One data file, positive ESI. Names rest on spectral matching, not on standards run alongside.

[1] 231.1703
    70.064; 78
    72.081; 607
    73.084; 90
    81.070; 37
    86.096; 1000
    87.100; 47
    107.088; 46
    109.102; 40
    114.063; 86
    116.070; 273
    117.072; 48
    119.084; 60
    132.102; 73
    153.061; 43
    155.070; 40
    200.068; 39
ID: Ion C11H23N2O3+, likely [M+H]+ of C11H22N2O3; structure open. Estimated probability 0.96. Retention 1.0 min.

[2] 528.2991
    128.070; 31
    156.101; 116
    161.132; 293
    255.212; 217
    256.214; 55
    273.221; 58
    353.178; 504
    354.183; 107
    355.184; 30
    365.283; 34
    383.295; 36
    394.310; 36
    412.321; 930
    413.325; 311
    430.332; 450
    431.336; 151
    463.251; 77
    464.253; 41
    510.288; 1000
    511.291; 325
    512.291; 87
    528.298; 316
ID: Peaks explained: 510.288 C27H44NO6S+, 430.332 C27H44NO3+, 353.178 C19H29O4S+, 161.132 C12H17+. Ion C27H46NO7S+, likely [M+H]+ of C27H45NO7S; structure open. Estimated probability 0.95. Retention 4.3 min.

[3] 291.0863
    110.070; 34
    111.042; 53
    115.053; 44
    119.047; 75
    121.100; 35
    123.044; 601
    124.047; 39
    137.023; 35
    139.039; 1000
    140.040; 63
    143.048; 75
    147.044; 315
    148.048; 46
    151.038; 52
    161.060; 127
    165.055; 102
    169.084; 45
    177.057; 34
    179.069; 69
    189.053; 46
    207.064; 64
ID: [M+H]+, C15H14O6, Oc1cc(O)c2c(c1)OC(c1ccc(O)c(O)c1)C(O)C2, epicatechin [level 2]. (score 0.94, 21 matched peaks). Retention 1.8 min.

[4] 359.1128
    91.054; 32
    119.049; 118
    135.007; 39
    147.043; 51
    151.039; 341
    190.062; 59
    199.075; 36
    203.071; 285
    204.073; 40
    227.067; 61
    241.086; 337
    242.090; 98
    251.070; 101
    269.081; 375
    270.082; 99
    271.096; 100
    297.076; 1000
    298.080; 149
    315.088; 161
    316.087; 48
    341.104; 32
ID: Ion C19H19O7+, likely [M+H]+ of C19H18O7; structure open. Estimated probability 0.91. Retention 4.2 min.

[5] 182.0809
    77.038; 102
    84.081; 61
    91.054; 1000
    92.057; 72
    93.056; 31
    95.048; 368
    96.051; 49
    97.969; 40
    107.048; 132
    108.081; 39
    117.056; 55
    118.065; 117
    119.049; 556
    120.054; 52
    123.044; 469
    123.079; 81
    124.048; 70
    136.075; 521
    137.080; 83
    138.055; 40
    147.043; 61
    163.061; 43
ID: C9H11NO3, [M+H]+: Tyrosine or an isomer (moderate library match). NC(Cc1ccc(O)cc1)C(=O)O. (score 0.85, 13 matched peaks). Retention 0.3 min.

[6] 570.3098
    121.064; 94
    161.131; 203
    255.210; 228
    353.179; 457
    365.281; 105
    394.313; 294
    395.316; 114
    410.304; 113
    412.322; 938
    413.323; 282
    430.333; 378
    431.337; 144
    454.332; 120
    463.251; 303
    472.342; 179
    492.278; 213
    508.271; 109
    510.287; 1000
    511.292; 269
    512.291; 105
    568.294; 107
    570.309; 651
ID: Assigned ions: 510.287 C27H44NO6S+, 463.251 C26H39O5S+, 394.313 C24H44NOS+, 255.210 C19H27+. Ion C29H48NO8S+, likely [M+H]+ of C29H47NO8S; structure open. Likely class: Steroids and steroid derivatives. Estimated probability 0.92. Retention 4.7 min.

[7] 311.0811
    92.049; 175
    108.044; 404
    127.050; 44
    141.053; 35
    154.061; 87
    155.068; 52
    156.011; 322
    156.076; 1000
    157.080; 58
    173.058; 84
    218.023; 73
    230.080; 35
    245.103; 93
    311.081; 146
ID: Peaks explained: 156.076 C6H10N3O2+, 108.044 C6H6NO+. Ion formula C12H15N4O4S+; adduct and structure open. Estimated probability 1.00. Retention 4.4 min.

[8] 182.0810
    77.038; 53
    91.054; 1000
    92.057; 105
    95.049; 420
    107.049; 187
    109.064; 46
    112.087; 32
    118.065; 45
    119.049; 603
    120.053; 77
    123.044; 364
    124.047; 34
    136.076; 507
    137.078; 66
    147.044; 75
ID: C9H11NO3, seen as [M+H]+. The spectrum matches Tyrosine, NC(Cc1ccc(O)cc1)C(=O)O (MSI level 2). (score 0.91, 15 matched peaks). Retention 0.3 min.

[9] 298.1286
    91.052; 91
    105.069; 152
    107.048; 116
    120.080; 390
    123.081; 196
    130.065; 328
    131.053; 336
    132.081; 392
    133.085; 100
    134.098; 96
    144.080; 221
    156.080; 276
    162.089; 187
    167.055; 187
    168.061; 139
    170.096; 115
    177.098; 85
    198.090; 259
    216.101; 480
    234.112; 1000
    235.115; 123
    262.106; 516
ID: Ion C14H20NO6+, likely [M+H]+ of C14H19NO6; structure open. Estimated probability 0.96. Retention 0.6 min.
Ranked candidates for C14H19NO6 [M+H]+: O=C(O)C(Cc1ccccc1)NCC1(O)OCC(O)C1O, p=28% | O=CC(NC(Cc1ccccc1)C(=O)O)C(O)C(O)CO (in silico), p=5% | O=C(O)C(Cc1ccccc1)N=CC(O)C(O)C(O)CO (in silico), p=3% | not listed, p=64%

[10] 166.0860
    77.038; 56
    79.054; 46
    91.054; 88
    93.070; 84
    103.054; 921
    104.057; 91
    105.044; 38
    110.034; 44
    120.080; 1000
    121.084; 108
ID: Phenylalanine, C9H11NO2, [M+H]+, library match (level 2). SMILES O=C(O)C(N)Cc1ccccc1. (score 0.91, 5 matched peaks). Retention 0.5 min.

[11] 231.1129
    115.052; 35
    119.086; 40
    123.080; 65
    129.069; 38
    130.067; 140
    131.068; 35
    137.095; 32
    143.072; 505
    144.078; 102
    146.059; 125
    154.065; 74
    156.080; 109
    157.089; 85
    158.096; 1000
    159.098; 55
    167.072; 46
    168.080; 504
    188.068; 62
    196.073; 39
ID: Neutral formula C13H14N2O2 ([M+H]+); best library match Tetrahydroharman-3-carboxylic acid, SMILES CC1NC(C(=O)O)Cc2c1[nH]c1ccccc21. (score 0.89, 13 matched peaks). Retention 2.8 min.

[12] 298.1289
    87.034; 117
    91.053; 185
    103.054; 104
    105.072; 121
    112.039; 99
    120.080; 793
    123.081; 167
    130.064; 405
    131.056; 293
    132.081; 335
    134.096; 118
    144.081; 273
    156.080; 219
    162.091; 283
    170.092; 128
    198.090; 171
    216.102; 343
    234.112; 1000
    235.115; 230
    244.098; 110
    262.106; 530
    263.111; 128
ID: Main product ions: 262.106 C14H16NO4+, 234.112 C13H16NO3+, 130.064 C9H8N+, 120.080 C8H10N+. Ion C14H20NO6+, likely [M+H]+ of C14H19NO6; structure open. Estimated probability 0.98. Retention 0.5 min.
Ranked candidates for C14H19NO6 [M+H]+: O=C(O)C(Cc1ccccc1)NCC1(O)OCC(O)C1O, p=28% | O=CC(NC(Cc1ccccc1)C(=O)O)C(O)C(O)CO (in silico), p=5% | O=C(O)C(Cc1ccccc1)N=CC(O)C(O)C(O)CO (in silico), p=3% | not listed, p=64%

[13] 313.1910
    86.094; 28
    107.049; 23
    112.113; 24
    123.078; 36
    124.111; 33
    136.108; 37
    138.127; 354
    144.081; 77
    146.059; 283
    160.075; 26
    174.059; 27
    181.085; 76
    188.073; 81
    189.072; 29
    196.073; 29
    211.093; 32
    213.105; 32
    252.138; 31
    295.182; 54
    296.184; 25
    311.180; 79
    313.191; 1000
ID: Assigned ions: 252.138 C17H18NO+, 160.075 C10H10NO+, 146.059 C9H8NO+, 144.081 C10H10N+, 138.127 C9H16N+, 124.111 C8H14N+. Ion formula C19H25N2O2+; adduct and structure open. Estimated probability 0.95. Retention 3.5 min.

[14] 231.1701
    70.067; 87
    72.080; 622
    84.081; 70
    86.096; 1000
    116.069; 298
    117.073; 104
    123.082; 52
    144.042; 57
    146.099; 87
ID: Main product ions: 86.096 C5H12N+, 72.080 C4H10N+. Ion C11H23N2O3+, likely [M+H]+ of C11H22N2O3; structure open. Likely class: Carboxylic acids and derivatives. Estimated probability 0.96. Retention 1.0 min.

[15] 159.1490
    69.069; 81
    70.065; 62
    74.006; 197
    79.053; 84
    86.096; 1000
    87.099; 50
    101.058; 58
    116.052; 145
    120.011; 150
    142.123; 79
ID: Main product ions: 86.096 C5H12N+, 79.053 C6H7+. Ion C8H19N2O+, likely [M+H]+ of C8H18N2O; structure open. Estimated probability 0.90. Retention 0.3 min.
Ranked candidates for C8H18N2O [M+H]+: C3:0 Cadaverine, CCC(=O)NCCCCCN, p=10% | not listed, p=90%

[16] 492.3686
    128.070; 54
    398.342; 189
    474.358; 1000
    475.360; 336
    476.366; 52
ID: Ion C29H50NO5+, likely [M+H]+ of C29H49NO5; structure open. Likely class: Steroids and steroid derivatives. Estimated probability 0.90. Retention 4.6 min.

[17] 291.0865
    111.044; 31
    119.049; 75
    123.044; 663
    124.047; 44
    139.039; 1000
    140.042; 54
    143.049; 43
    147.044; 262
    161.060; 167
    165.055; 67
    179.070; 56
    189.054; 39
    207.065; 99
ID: [M+H]+, C15H14O6, Oc1cc(O)c2c(c1)OC(c1ccc(O)c(O)c1)C(O)C2, epicatechin [level 2] The isomer 3`,4,4`,5,7-Pentahydroxyflavan (Oc1cc(O)c2c(c1)OC(c1ccc(O)c(O)c1)CC2O) fits about as well. Retention 3.1 min.

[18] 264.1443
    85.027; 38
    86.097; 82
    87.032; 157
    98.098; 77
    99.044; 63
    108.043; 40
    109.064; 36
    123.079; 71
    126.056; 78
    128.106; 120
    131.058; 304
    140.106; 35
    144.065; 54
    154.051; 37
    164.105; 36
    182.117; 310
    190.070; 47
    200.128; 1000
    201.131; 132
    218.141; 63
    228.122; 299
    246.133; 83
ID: Fragment formulas: 228.122 C11H18NO4+, 200.128 C10H18NO3+, 182.117 C10H16NO2+. Ion C11H22NO6+, likely [M+H]+ of C11H21NO6; structure open. Estimated probability 0.98. Retention 0.4 min.
Ranked candidates for C11H21NO6 [M+H]+: CC(C)CC(NCC(=O)C(O)C(O)CO)C(=O)O, p=19% | CC(C)CC(NCC1(O)OCC(O)C1O)C(=O)O (in silico), p=16% | not listed, p=65%

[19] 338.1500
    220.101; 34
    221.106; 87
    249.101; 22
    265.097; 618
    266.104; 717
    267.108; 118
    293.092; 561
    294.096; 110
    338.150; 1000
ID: Assigned ions: 293.092 C17H13N2O3+, 265.097 C16H13N2O2+. [M+H]+, C19H19N3O3, Cc1ccc2nc(-c3ccc(C(=O)O)cc3)c(CC(=O)N(C)C)n2c1, Zolpidem carboxylic acid [level 2]. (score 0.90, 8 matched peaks). Retention 3.4 min.

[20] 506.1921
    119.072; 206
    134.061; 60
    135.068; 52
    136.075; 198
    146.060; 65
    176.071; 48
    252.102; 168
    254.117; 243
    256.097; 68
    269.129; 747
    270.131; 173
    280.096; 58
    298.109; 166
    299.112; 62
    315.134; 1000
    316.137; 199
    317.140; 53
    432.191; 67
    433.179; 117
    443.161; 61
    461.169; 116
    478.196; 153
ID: Ion C27H28N3O7+, likely [M+H]+ of C27H27N3O7; structure open. Likely class: Carboxylic acids and derivatives. Estimated probability 0.99. Retention 3.2 min.
Ranked candidates for C27H27N3O7 [M+H]+: NC1Cc2ccc(O)c(c2)Oc2ccc(cc2)CC(C(=O)O)NC(=O)C(Cc2ccc(O)cc2)NC1=O (in silico), p=14% | NC1Cc2ccc(cc2)Oc2cc(ccc2O)CC(C(=O)O)N=C(O)C(Cc2ccc(O)cc2)N=C1O (in silico), p=3% | not listed, p=83%

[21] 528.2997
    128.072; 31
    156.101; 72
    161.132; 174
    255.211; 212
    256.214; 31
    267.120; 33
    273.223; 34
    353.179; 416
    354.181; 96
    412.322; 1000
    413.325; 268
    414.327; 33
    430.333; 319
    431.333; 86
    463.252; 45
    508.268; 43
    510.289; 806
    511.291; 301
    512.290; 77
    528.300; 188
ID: Main product ions: 510.289 C27H44NO6S+, 412.322 C24H46NO2S+. Ion C27H46NO7S+, likely [M+H]+ of C27H45NO7S; structure open. Estimated probability 0.95. Retention 4.4 min.

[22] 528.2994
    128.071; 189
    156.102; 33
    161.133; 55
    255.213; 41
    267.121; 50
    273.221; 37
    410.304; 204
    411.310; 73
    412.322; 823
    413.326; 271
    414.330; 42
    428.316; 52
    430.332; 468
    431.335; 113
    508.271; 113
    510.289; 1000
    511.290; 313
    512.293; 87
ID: Peaks explained: 510.289 C27H44NO6S+, 430.332 C27H44NO3+, 412.322 C24H46NO2S+, 128.071 C6H10NO2+. Ion C27H46NO7S+, likely [M+H]+ of C27H45NO7S; structure open. Estimated probability 0.94. Retention 4.0 min.

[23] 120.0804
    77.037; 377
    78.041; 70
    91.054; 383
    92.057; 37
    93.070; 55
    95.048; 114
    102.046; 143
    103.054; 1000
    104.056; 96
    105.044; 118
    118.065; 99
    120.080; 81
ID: Fragments: 103.054 C8H7+, 91.054 C7H7+, 77.037 C6H5+. Ion formula C8H10N+; adduct and structure open. Estimated probability 1.00. Retention 0.5 min.

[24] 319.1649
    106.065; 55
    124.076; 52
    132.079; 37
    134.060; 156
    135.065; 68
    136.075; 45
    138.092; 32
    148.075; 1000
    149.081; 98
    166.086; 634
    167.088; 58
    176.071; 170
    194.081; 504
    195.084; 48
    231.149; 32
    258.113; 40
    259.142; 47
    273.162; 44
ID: Ion C17H23N2O4+, likely [M+H]+ of C17H22N2O4; structure open. Estimated probability 0.87. Retention 4.3 min.

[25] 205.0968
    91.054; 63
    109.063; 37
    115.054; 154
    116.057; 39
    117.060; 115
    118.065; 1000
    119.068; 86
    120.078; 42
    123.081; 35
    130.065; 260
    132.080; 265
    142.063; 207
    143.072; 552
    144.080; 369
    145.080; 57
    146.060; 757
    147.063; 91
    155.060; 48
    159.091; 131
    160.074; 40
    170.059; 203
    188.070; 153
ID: Neutral formula C11H12N2O2 ([M+H]+); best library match Tryptophan, SMILES NC(Cc1c[nH]c2ccccc12)C(=O)O. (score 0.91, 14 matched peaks). Retention 0.9 min.

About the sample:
Study organism: Homo sapiens
Instrument: maXis
Extract: ethanol
Method: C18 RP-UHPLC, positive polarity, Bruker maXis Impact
Title: CIAO C18-LC-MS/MS Positive Polarity
Keywords: fecal, plasma, food
Accession: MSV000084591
